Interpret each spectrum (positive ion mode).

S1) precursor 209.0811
102.0452 = 1045 "C8H6+•",
103.0535 = 10000 "C8H7+",
104.0628 = 1238,
105.0697 = 2305 "C8H9+",
107.0476 = 881,
109.0650 = 553 "C7H9O+",
116.0603 = 517,
119.0492 = 664 "C8H7O+ (loss of C3H6O3)",
121.0643 = 3191 "C8H9O+ (loss of C3H4O3)",
131.0492 = 593 "C9H7O+ (loss of C2H6O3)"
Assignment: The ion is C11H13O4+. Eluted at 3.4 min.

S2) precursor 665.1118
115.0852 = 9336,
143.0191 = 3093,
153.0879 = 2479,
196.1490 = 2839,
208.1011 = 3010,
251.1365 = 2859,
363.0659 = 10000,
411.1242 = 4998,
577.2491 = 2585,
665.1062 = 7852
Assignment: Not annotated. Eluted at 3.6 min.

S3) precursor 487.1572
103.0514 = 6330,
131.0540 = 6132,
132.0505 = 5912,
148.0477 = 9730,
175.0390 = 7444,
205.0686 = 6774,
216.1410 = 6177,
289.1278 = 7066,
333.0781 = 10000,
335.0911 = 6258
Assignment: Unknown. Eluted at 4.1 min.

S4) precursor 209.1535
103.0527 = 3308,
105.0698 = 10000 "C8H9+",
109.0650 = 1282 "C7H9O+",
115.0533 = 2469,
121.0272 = 1427,
121.0650 = 2407 "C8H9O+ (loss of C5H12O)",
121.1002 = 1300,
125.0960 = 1663 "C8H13O+ (loss of C5H8O)",
131.0858 = 1526 "C10H11+ (loss of C3H10O2)",
134.0347 = 1356
Assignment: Ion C13H21O2+, likely [M+H]+ of C13H20O2; structure open. Eluted at 4.1 min.

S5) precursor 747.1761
119.0848 = 217,
121.0276 = 4678 "C7H5O2+",
139.0389 = 1448 "C7H7O3+",
265.0694 = 569 "C13H13O6+",
303.0496 = 10000 "C15H11O7+",
552.2817 = 250
Assignment: The ion is C34H35O19+. Class: Flavonoids. Eluted at 4.2 min.

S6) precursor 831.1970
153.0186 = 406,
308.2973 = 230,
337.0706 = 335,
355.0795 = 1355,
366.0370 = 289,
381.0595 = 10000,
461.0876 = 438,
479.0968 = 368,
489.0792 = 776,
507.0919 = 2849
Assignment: No confident match or formula. Eluted at 4.2 min.

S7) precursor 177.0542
102.0475 = 822,
105.0324 = 10000 "C7H5O+ (loss of C3H4O2)",
106.0401 = 5576 "C7H6O+•",
116.0617 = 765,
117.0325 = 2664 "C8H5O+ (loss of C2H4O2)",
118.0414 = 1423 "C8H6O+•",
132.0791 = 800,
133.0262 = 1223,
134.0357 = 5171 "C8H6O2+•",
147.0772 = 847
Assignment: The ion is C10H9O3+. Eluted at 4.3 min.

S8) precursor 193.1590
104.0611 = 1543 "C8H8+•",
105.0698 = 10000 "C8H9+ (loss of C5H12O)",
107.0493 = 2832 "C7H7O+ (loss of C6H14)",
107.0848 = 1625 "C8H11+ (loss of C5H10O)",
108.0570 = 4526 "C7H8O+•",
109.0646 = 3235 "C7H9O+ (loss of C6H12)",
109.0999 = 1881 "C8H13+ (loss of C5H8O)",
115.0533 = 1390,
121.0643 = 2847 "C8H9O+ (loss of C5H12)",
123.0797 = 4690 "C8H11O+ (loss of C5H10)"
Assignment: Ion C13H21O+, likely [M+H]+ of C13H20O; structure open. Eluted at 4.6 min.

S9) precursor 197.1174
103.0532 = 1526 "C8H7+ (loss of C3H10O3)",
105.0697 = 10000 "C8H9+ (loss of C3H8O3)",
107.0849 = 1235 "C8H11+ (loss of C3H6O3)",
115.0531 = 1043 "C9H7+ (loss of C2H10O3)",
117.0696 = 1403 "C9H9+ (loss of C2H8O3)",
118.0767 = 576,
119.0843 = 665 "C9H11+ (loss of C2H6O3)",
131.0486 = 381,
131.0852 = 467 "C10H11+ (loss of CH6O3)",
133.1010 = 1742
Assignment: Ion C11H17O3+, likely [M+H]+ of C11H16O3; structure open. Eluted at 4.7 min.
Candidates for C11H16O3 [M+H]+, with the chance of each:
- Loliolide, CC1(C)CC(O)CC2(C)OC(=O)C=C12: 0.36
- something else: 0.64

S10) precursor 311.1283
105.0696 = 3049 "C8H9+",
122.0357 = 2281 "C7H6O2+•",
137.0592 = 7031 "C8H9O2+",
145.0618 = 2245,
189.0694 = 4351 "C15H9+",
190.0770 = 10000 "C15H10+•",
191.0846 = 6338 "C15H11+",
207.0799 = 2537 "C15H11O+",
218.0720 = 4871 "C16H10O+•",
219.0786 = 8569 "C16H11O+ (loss of C3H8O3)"
Assignment: Ion formula probably C19H19O4+. Eluted at 4.8 min.

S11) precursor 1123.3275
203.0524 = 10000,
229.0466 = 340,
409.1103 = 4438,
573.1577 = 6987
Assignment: Unassigned. Eluted at 4.9 min.

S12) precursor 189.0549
101.0379 = 7148 "C8H5+ (loss of C3H4O3)",
102.0457 = 5391 "C8H6+•",
103.0533 = 1416 "C8H7+ (loss of C3H2O3)",
105.0341 = 226,
115.0533 = 751 "C9H7+ (loss of C2H2O3)",
117.0335 = 330,
118.0411 = 4353 "C8H6O+•",
129.0328 = 10000 "C9H5O+ (loss of C2H4O2)",
131.0481 = 439 "C9H7O+ (loss of C2H2O2)",
145.0279 = 2583 "C9H5O2+ (loss of C2H4O)"
Assignment: The ion is C11H9O3+. Eluted at 5.0 min.

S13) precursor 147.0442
101.0381 = 2632 "C8H5+ (loss of CH2O2)",
102.0443 = 3267,
103.0524 = 2184,
105.0724 = 613,
117.0703 = 883,
118.0412 = 10000 "C8H6O+•",
131.0504 = 237
Assignment: The ion is C9H7O2+. May be an in-source fragment. Eluted at 5.0 min.

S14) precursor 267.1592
104.1074 = 3813,
105.0695 = 7695 "C8H9+",
107.0851 = 10000 "C8H11+",
109.0634 = 3936 "C7H9O+",
119.0841 = 6943,
121.0997 = 6167,
125.0585 = 9478 "C7H9O2+",
131.0858 = 4124 "C10H11+",
145.1029 = 4253,
149.0970 = 3176
Assignment: The ion is C15H23O4+. Eluted at 5.1 min.

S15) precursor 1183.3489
203.0519 = 10000 "C6H12NaO6+",
229.0463 = 516 "C11H10NaO4+",
409.1098 = 4932,
559.1778 = 220,
603.1677 = 9346
Assignment: The ion is C54H64NaO28+. Eluted at 5.2 min.

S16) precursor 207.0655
101.0380 = 9775 "C8H5+",
102.0451 = 1704 "C8H6+•",
105.0324 = 1135,
115.0536 = 1409 "C9H7+ (loss of C2H4O4)",
117.0331 = 8003 "C8H5O+ (loss of C3H6O3)",
118.0411 = 10000 "C8H6O+•",
119.0480 = 1409 "C8H7O+ (loss of C3H4O3)",
129.0327 = 6567 "C9H5O+ (loss of C2H6O3)",
145.0275 = 2106 "C9H5O2+ (loss of C2H6O2)",
146.0358 = 1125 "C9H6O2+•"
Assignment: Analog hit: IsoFerulic acid | COc1ccc(C=CC(=O)O)cc1O | [M+H]+ | delta +12.0000 | +C. Formula C11H10O4, [M+H]+. The formula is firmer than the structure. Eluted at 5.2 min.

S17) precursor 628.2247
105.0332 = 1477 "C7H5O+",
115.0382 = 334,
121.0642 = 368,
149.0594 = 2168 "C9H9O2+",
159.0435 = 676 "C10H7O2+",
177.0544 = 10000 "C10H9O3+",
195.0651 = 255
Assignment: Ion C28H38NO15+, likely [M+NH4]+ of C28H34O15; structure open. Eluted at 5.3 min.

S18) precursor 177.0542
102.0449 = 5962,
103.0532 = 10000 "C8H7+ (loss of C2H2O3)",
105.0322 = 2101 "C7H5O+ (loss of C3H4O2)",
106.0391 = 1769,
115.0517 = 2065,
117.0329 = 1990 "C8H5O+ (loss of C2H4O2)",
117.0707 = 1565,
129.0694 = 1014,
131.0494 = 4792 "C9H7O+ (loss of CH2O2)",
132.0574 = 2374 "C9H8O+•"
Assignment: Ion C10H9O3+, likely [M+H]+ of C10H8O3; structure open. Eluted at 5.3 min.

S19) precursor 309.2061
105.0691 = 7510 "C8H9+",
107.0493 = 4897 "C7H7O+",
107.0853 = 5098 "C8H11+",
109.0640 = 6685 "C7H9O+",
109.1010 = 10000 "C8H13+",
111.0440 = 2568 "C6H7O2+",
117.0703 = 5010 "C9H9+",
119.0842 = 5220 "C9H11+",
131.0864 = 2979,
145.1017 = 2791
Assignment: The ion is C18H29O4+. Eluted at 5.5 min.

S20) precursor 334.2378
105.0694 = 4570 "C8H9+",
107.0857 = 1125 "C8H11+",
119.0850 = 1753 "C9H11+",
133.0645 = 718 "C9H9O+",
134.0720 = 995,
135.0793 = 930 "C9H11O+",
151.0749 = 800 "C9H11O2+",
177.0898 = 2250 "C11H13O2+",
178.0984 = 10000 "C11H14O2+•",
179.1063 = 5674 "C11H15O2+"
Assignment: The ion is C20H32NO3+. Eluted at 5.6 min.

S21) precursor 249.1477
103.0529 = 4478 "C8H7+",
105.0695 = 10000 "C8H9+",
109.0647 = 1888 "C7H9O+",
115.0536 = 4426 "C9H7+",
116.0616 = 1816 "C9H8+•",
119.0840 = 2070,
121.0638 = 1531 "C8H9O+",
128.0612 = 2263 "C10H8+•",
129.0679 = 1528,
131.0829 = 1659
Assignment: The ion is C15H21O3+. Eluted at 5.7 min.

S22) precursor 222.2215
107.0490 = 800,
107.0848 = 1174 "C8H11+",
110.0966 = 1165 "C7H12N+",
112.1117 = 1204 "C7H14N+",
118.0422 = 989,
123.1049 = 667,
138.1272 = 10000 "C9H16N+ (loss of C6H12)",
148.0733 = 439,
162.1258 = 649,
166.1585 = 8730 "C11H20N+ (loss of C4H8)"
Assignment: Ion C15H28N+, likely [M+H]+ of C15H27N; structure open. Eluted at 5.8 min.

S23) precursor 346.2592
105.0686 = 2113 "C8H9+",
107.0853 = 3057 "C8H11+",
109.1003 = 10000 "C8H13+",
110.0961 = 1260,
114.1273 = 1542,
119.0841 = 2072,
125.0956 = 3030 "C8H13O+",
137.0948 = 966 "C9H13O+",
147.0786 = 1004,
155.1050 = 2323
Assignment: The ion is C18H36NO5+. Eluted at 6.0 min.

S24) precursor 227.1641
103.0532 = 1996 "C8H7+",
105.0699 = 9517 "C8H9+",
106.0783 = 1522 "C8H10+•",
107.0848 = 10000 "C8H11+",
109.0646 = 4255 "C7H9O+",
111.0416 = 1106,
115.0554 = 1172,
121.0650 = 1603 "C8H9O+",
143.0843 = 3254 "C11H11+ (loss of C2H12O3)",
153.1261 = 1384 "C10H17O+ (loss of C3H6O2)"
Assignment: The ion is C13H23O3+. Eluted at 6.0 min.

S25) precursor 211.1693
103.0532 = 3660 "C8H7+",
105.0694 = 10000 "C8H9+",
107.0491 = 2253 "C7H7O+",
107.0852 = 7085 "C8H11+",
108.0567 = 2642 "C7H8O+•",
109.0636 = 1969 "C7H9O+",
109.1014 = 7036 "C8H13+",
119.0844 = 2214,
121.0651 = 2625,
123.0795 = 6465 "C8H11O+ (loss of C5H12O)"
Assignment: Ion C13H23O2+, likely [M+H]+ of C13H22O2; structure open. Eluted at 6.2 min.

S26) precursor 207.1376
102.0452 = 3674 "C8H6+•",
103.0534 = 5088 "C8H7+",
105.0693 = 8765 "C8H9+",
107.0477 = 4070,
108.0564 = 4771 "C7H8O+•",
115.0536 = 6660,
119.0846 = 3716 "C9H11+ (loss of C4H8O2)",
121.0640 = 10000 "C8H9O+ (loss of C5H10O)",
122.0714 = 3618 "C8H10O+•",
128.0605 = 2095
Assignment: The ion is C13H19O2+. Eluted at 6.2 min.

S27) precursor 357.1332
137.0587 = 10000 "C8H9O2+",
190.0765 = 3499 "C15H10+•",
191.0843 = 6323 "C15H11+",
218.0722 = 6592 "C16H10O+•",
219.0789 = 4771 "C16H11O+",
235.0748 = 4431 "C16H11O2+",
246.0669 = 3313 "C17H10O2+•",
247.0733 = 4502 "C17H11O2+",
263.0695 = 4412 "C17H11O3+ (loss of C3H10O3)",
264.0763 = 3145 "C17H12O3+•"
Assignment: Ion C20H21O6+, likely [M+H]+ of C20H20O6; structure open. Eluted at 6.3 min.
Candidates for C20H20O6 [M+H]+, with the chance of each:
- Balanophonin, COc1cc(C2Oc3c(OC)cc(C=CC=O)cc3C2CO)ccc1O: 0.19
- COc1cc(C2Oc3c(OC)ccc(C=CC=O)c3C2CO)ccc1O: 0.06
- something else: 0.75

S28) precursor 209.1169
103.0528 = 2837,
105.0695 = 10000 "C8H9+",
107.0490 = 9111 "C7H7O+",
107.0854 = 5098 "C8H11+",
109.0651 = 2097 "C7H9O+",
115.0543 = 4434 "C9H7+ (loss of C3H10O3)",
121.0618 = 2030,
127.0529 = 2059 "C10H7+ (loss of C2H10O3)",
129.0703 = 2090 "C10H9+ (loss of C2H8O3)",
133.1011 = 2839
Assignment: Ion C12H17O3+, likely [M+H]+ of C12H16O3; structure open. Eluted at 6.3 min.

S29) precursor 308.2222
122.0601 = 10000 "C7H8NO+",
123.0674 = 4604 "C7H9NO+•",
136.0755 = 9600 "C8H10NO+",
137.0825 = 1786 "C8H11NO+•",
150.0913 = 920 "C9H12NO+",
179.1299 = 6152 "C11H17NO+•",
192.1373 = 3621 "C12H18NO+",
206.1526 = 1393 "C13H20NO+",
262.2146 = 2615 "C17H28NO+ (loss of CH2O2)",
290.2095 = 4482 "C18H28NO2+ (loss of H2O)"
Assignment: Ion C18H30NO3+, likely [M+H]+ of C18H29NO3; structure open. Eluted at 6.3 min.

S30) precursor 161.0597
101.0378 = 3762 "C8H5+ (loss of C2H4O2)",
102.0462 = 2976 "C8H6+•",
103.0541 = 4558 "C8H7+ (loss of C2H2O2)",
105.0695 = 1047 "C8H9+ (loss of C2O2)",
107.0490 = 903 "C7H7O+ (loss of C3H2O)",
115.0554 = 2279,
116.0625 = 290,
118.0409 = 10000 "C8H6O+•",
133.0646 = 1237 "C9H9O+ (loss of CO)"
Assignment: The ion is C10H9O2+. Eluted at 6.3 min.

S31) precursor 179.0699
101.0378 = 1708 "C8H5+ (loss of C2H6O3)",
102.0456 = 1716 "C8H6+•",
103.0541 = 6196 "C8H7+ (loss of C2H4O3)",
105.0678 = 838,
115.0534 = 790 "C9H7+ (loss of CH2O2 + H2O)",
117.0334 = 475 "C8H5O+ (loss of C2H6O2)",
118.0412 = 10000 "C8H6O+•",
119.0465 = 802,
133.0634 = 1719 "C9H9O+ (loss of CH2O2)",
163.0707 = 311
Assignment: The ion is C10H11O3+. Eluted at 6.4 min.

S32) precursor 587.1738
110.0661 = 432,
147.0412 = 967 "C7H8NaO2+",
161.0603 = 765,
189.0534 = 1230 "C11H9O3+",
203.0513 = 10000 "C6H12NaO6+",
207.0645 = 1038 "C11H11O4+",
215.0269 = 437,
229.0479 = 835 "C13H9O4+",
247.0512 = 618,
391.1442 = 586
Assignment: Ion C27H32NaO13+, likely [M+Na]+ of C27H32O13; structure open. Eluted at 6.5 min.
Candidates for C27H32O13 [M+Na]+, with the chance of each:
- COC(=O)C1=COC(OC2OC(CO)C(O)C(O)C2O)C2C(CO)=CC(OC(=O)C=Cc3ccc(OC)cc3)C12: 0.10
- something else: 0.90

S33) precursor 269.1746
105.0695 = 10000 "C8H9+",
107.0849 = 4512 "C8H11+",
111.0807 = 2280 "C7H11O+",
117.0704 = 1818 "C9H9+",
119.0849 = 4810 "C9H11+",
131.0843 = 1396 "C10H11+",
133.1014 = 3020,
153.0663 = 1364,
160.0868 = 1292,
171.1159 = 1654 "C13H15+ (loss of C2H10O4)"
Assignment: The ion is C15H25O4+. Eluted at 6.5 min.

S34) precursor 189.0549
101.0379 = 8638 "C8H5+ (loss of C3H4O3)",
102.0458 = 6284 "C8H6+•",
103.0531 = 1147 "C8H7+ (loss of C3H2O3)",
115.0536 = 512 "C9H7+ (loss of C2H2O3)",
117.0333 = 335,
118.0409 = 4434 "C8H6O+•",
129.0329 = 10000 "C9H5O+ (loss of C2H4O2)",
131.0483 = 619 "C9H7O+ (loss of C2H2O2)",
145.0274 = 2737 "C9H5O2+ (loss of C2H4O)",
146.0354 = 359
Assignment: The ion is C11H9O3+. Eluted at 6.6 min.

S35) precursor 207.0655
101.0378 = 8633 "C8H5+",
102.0459 = 1260 "C8H6+•",
103.0529 = 1254 "C8H7+",
105.0331 = 1512 "C7H5O+",
117.0328 = 4092 "C8H5O+ (loss of C3H6O3)",
118.0413 = 10000 "C8H6O+•",
119.0486 = 1293 "C8H7O+ (loss of C3H4O3)",
129.0328 = 5840 "C9H5O+ (loss of C2H6O3)",
145.0279 = 1896 "C9H5O2+ (loss of C2H6O2)",
146.0360 = 1257 "C9H6O2+•"
Assignment: The ion is C11H11O4+. Eluted at 6.6 min.

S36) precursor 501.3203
121.0645 = 9077 "C8H9O+",
121.1001 = 10000,
123.0797 = 9028 "C8H11O+",
133.1006 = 9297,
139.0741 = 4951 "C8H11O2+",
175.0729 = 5205,
189.1261 = 5630 "C13H17O+",
207.1362 = 4695 "C13H19O2+",
215.1420 = 5693 "C15H19O+",
227.1437 = 6807
Assignment: The ion is C30H45O6+. Eluted at 6.7 min.

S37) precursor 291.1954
105.0695 = 8091 "C8H9+",
107.0488 = 10000 "C7H7O+",
107.0848 = 2710 "C8H11+",
109.0638 = 4827 "C7H9O+",
117.0704 = 2593 "C9H9+",
118.0641 = 2656,
119.0841 = 2566,
131.0860 = 3145 "C10H11+",
143.0852 = 3911 "C11H11+",
149.0932 = 3289
Assignment: The ion is C18H27O3+. Eluted at 6.8 min.

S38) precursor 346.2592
105.0694 = 10000 "C8H9+",
107.0850 = 7930 "C8H11+",
109.0651 = 1969 "C7H9O+",
109.1011 = 2852 "C8H13+",
117.0694 = 4016 "C9H9+",
119.0847 = 7261 "C9H11+",
121.1000 = 3933,
131.0857 = 3279 "C10H11+",
133.1011 = 4290,
147.1167 = 2097 "C11H15+"
Assignment: Ion C18H36NO5+, likely [M+NH4]+ of C18H32O5; structure open. Eluted at 7.0 min.

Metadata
Species: Oldenlandia diffusa
Acquired on: 6545 Q-TOF LC/MS
Preparation in this study: 50% ethanol extract; LC-Q-TOF (Agilent 6545), positive ion mode, data-dependent acquisition.
This injection: material: herbal medicine (traditional Chinese medicine) extract; extract: 50% ethanol
Dataset: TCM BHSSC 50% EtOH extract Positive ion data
